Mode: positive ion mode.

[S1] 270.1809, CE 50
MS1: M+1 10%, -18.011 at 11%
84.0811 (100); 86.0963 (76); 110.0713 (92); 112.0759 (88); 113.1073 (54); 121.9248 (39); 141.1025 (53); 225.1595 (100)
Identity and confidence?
Ion formula C13H24N3O3+; adduct and structure open. (p = 0.94). RT 8.7 min.

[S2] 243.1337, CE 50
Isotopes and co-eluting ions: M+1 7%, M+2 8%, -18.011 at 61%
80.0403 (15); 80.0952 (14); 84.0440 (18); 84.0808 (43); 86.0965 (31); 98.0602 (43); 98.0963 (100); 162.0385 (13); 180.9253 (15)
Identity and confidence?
Fragment formulas: 98.0963 C6H12N+, 84.0808 C5H10N+. Ion formula C11H19N2O4+; adduct and structure open. (p = 0.99). RT 8.7 min.

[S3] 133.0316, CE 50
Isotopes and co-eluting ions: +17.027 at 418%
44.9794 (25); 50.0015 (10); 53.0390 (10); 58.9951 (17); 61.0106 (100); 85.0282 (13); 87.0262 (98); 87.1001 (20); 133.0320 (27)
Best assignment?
Assigned ions: 87.0262 C4H7S+, 61.0106 C2H5S+, 44.9794 CHS+. Ion formula C5H9O2S+; adduct and structure open. (p = 1.00). RT 8.7 min.

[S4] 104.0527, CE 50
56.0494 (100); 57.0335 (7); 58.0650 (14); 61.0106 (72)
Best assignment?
Fragments: 61.0106 C2H5S+, 58.0650 C3H8N+, 56.0494 C3H6N+. Ion formula C4H10NS+; adduct and structure open. May be an in-source fragment. (p = 1.00). RT 8.7 min.

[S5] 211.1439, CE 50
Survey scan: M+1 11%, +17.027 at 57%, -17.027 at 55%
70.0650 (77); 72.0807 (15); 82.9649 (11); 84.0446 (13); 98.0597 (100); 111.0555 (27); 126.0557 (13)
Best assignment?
Main product ions: 111.0555 C5H7N2O+, 98.0597 C5H8NO+, 72.0807 C4H10N+, 70.0650 C4H8N+. Ion formula C11H19N2O2+; adduct and structure open. Class: Carboxylic acids and derivatives. (p = 1.00). RT 8.7 min.

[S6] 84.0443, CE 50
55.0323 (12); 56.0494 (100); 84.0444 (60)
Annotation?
Ion formula C4H6NO+; adduct and structure open. May be an in-source fragment. (p = 0.96). RT 8.7 min.

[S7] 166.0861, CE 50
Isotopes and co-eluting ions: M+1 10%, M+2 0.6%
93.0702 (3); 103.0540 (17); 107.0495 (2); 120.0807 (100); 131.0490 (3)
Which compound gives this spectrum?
Losses: CH2O2 (formic acid (or H2O + CO)) to 120.0807. Characteristic ions: 120.0807 phenylalanine immonium. [M+H]+ of Phenylalanine (C9H11NO2); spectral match. NC(Cc1ccccc1)C(=O)O. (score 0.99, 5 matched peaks). RT 8.8 min.

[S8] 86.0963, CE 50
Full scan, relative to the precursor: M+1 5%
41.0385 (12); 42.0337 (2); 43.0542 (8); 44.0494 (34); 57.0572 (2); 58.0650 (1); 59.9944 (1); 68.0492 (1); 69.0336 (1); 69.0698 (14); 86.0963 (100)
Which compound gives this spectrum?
Peaks explained: 69.0698 C5H9+, 44.0494 C2H6N+, 43.0542 C3H7+, 42.0337 C2H4N+, 41.0385 C3H5+. Ion formula C5H12N+; adduct and structure open. (p = 1.00). RT 8.8 min.

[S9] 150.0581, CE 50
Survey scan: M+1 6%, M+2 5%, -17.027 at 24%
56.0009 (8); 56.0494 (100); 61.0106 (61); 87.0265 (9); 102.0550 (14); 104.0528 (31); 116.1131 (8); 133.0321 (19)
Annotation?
Fragment formulas: 104.0528 C4H10NS+, 61.0106 C2H5S+, 56.0494 C3H6N+. Methionine, C5H11NO2S, [M+H]+, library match (level 2). SMILES CSCCC(N)C(=O)O. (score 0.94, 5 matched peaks). RT 8.8 min.

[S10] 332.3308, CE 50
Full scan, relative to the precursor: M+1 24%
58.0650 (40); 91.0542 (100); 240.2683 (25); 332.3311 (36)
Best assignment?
Main product ions: 240.2683 C16H34N+, 91.0542 C7H7+, 58.0650 C3H8N+. Benzyl-dimethyl-tetradecylammonium, CCCCCCCCCCCCCC[N+](C)(C)Cc1ccccc1 or a close isomer (C23H42N, [M]+). (p = 0.97). RT 8.8 min.
Chance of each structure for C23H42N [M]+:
  Benzyl-dimethyl-tetradecylammonium, CCCCCCCCCCCCCC[N+](C)(C)Cc1ccccc1 97%
  none of these 3%

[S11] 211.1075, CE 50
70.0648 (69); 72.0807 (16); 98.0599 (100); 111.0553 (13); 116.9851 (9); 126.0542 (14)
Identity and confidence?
Assigned ions: 126.0542 C6H8NO2+, 98.0599 C5H8NO+, 72.0807 C4H10N+, 70.0648 C4H8N+. Ion formula C10H15N2O3+; adduct and structure open. (p = 0.99). RT 8.8 min.

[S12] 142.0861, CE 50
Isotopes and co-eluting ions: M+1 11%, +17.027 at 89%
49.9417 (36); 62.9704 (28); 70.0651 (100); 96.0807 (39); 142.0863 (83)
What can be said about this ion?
Peaks explained: 96.0807 C6H10N+, 70.0651 C4H8N+. Ion formula C7H12NO2+; adduct and structure open. (p = 0.99). RT 8.8 min.

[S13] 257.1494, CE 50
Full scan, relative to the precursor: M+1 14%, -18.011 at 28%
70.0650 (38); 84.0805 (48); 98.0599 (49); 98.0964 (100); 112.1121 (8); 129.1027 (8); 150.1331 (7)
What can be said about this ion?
Assigned ions: 98.0964 C6H12N+, 98.0599 C5H8NO+. Ion C12H21N2O4+, likely [M+H]+ of C12H20N2O4; structure open. (p = 0.75). RT 8.8 min.
Chance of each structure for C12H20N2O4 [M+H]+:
  CCC(C)C(NC(=O)CN1CCCC1=O)C(=O)O 10%
  CC(C)CC(NC(=O)C1CCCN1C=O)C(=O)O (in silico) 6%
  CCC(C)C(NC(=O)C1CCCN1C=O)C(=O)O (in silico) 5%
  CC(C)CC(NC(=O)CN1CCCC1=O)C(=O)O 3%
  none of these 76%

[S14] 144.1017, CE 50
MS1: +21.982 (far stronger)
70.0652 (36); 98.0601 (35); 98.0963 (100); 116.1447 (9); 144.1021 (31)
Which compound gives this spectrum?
Fragment formulas: 98.0963 C6H12N+, 98.0601 C5H8NO+, 70.0652 C4H8N+. Ion formula C7H14NO2+; adduct and structure open. Class: Carboxylic acids and derivatives. (p = 1.00). RT 8.8 min.

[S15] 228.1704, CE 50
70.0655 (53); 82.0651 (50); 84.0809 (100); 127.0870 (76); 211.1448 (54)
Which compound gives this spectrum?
Fragment formulas: 211.1448 C11H19N2O2+, 127.0870 C6H11N2O+, 84.0809 C5H10N+. Ion formula C11H22N3O2+; adduct and structure open. (p = 0.90). RT 8.8 min.

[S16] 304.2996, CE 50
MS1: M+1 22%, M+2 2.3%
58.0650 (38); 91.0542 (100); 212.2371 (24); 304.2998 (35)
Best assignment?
Assigned ions: 212.2371 C14H30N+, 91.0542 C7H7+, 58.0650 C3H8N+. Benzododecinium, CCCCCCCCCCCC[N+](C)(C)Cc1ccccc1 or a close isomer (C21H38N, [M]+). Class: Benzene and substituted derivatives. (p = 0.97). RT 8.8 min.
Chance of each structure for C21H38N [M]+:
  Benzododecinium, CCCCCCCCCCCC[N+](C)(C)Cc1ccccc1 97%
  none of these 3%

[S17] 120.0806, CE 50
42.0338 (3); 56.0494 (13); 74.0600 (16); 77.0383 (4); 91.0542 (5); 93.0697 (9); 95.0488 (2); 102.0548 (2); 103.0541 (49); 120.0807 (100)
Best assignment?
Ion formula C8H10N+; adduct and structure open. May be an in-source fragment. (p = 1.00). RT 8.8 min.

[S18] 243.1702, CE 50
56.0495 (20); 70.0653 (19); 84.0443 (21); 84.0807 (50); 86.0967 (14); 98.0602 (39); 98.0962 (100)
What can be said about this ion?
Main product ions: 98.0962 C6H12N+, 98.0602 C5H8NO+, 84.0807 C5H10N+, 84.0443 C4H6NO+, 70.0653 C4H8N+, 56.0495 C3H6N+. Ion formula C12H23N2O3+; adduct and structure open. (p = 0.96). RT 8.8 min.

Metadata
Organism: Escherichia coli
Mass spectrometer: Thermo Orbitrap Exploris 240
This injection: strain: clinical isolate; time: 4 h; material: culture supernatant; dose: 4x MIC
Title: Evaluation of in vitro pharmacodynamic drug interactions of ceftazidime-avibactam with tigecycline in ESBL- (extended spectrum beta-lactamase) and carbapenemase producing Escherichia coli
